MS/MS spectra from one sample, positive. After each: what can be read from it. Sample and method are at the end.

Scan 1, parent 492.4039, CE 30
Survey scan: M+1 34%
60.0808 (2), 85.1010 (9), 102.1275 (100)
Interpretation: Ion formula probably C30H54NO4+. RT = 997 s.
Fragment ions: 85.1010 C6H13+

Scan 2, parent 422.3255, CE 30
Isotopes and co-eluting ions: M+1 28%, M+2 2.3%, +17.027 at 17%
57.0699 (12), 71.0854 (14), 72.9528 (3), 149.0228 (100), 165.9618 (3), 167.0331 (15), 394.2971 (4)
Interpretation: Likely formula C25H40O4 ([M+NH4]+, ion C25H44NO4+). RT = 1000 s.
Fragment ions: 167.0331 C8H7O4+; 149.0228 C8H5O3+; 71.0854 C5H11+; 57.0699 C4H9+

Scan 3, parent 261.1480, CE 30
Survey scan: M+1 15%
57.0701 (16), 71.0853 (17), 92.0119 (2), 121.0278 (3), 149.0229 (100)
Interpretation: Ion formula C16H21O3+; adduct and structure open. RT = 995 s.
Fragment ions: 149.0229 C8H5O3+; 71.0853 C5H11+; 57.0701 C4H9+

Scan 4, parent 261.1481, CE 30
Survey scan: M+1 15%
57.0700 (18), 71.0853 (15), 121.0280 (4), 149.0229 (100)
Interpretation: Ion formula C16H21O3+; adduct and structure open. Class: Benzene and substituted derivatives. RT = 1001 s.
Fragment ions: 149.0229 C8H5O3+; 71.0853 C5H11+; 57.0700 C4H9+

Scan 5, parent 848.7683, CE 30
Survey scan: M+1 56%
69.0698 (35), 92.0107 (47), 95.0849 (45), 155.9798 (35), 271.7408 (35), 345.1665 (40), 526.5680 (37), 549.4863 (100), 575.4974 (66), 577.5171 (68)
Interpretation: Likely formula C53H98O6 ([M+NH4]+, ion C53H102NO6+). RT = 998 s.
Fragment ions: 577.5171 C37H69O4+; 549.4863 C35H65O4+; 95.0849 C7H11+; 69.0698 C5H9+

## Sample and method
Sample origin: Mus musculus
MS platform: Thermo Q Exactive Orbitrap
Preparation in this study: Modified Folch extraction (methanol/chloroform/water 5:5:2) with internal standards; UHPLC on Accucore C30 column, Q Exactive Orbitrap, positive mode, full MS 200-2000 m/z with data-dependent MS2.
Treatment: odd-chain fatty acid mix (FA 15:0, FA 17:0)
Material: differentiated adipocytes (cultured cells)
Genotype: wild type
Strain: 3T3-L1
Time: 96 h
Dose: 100 uM
Title: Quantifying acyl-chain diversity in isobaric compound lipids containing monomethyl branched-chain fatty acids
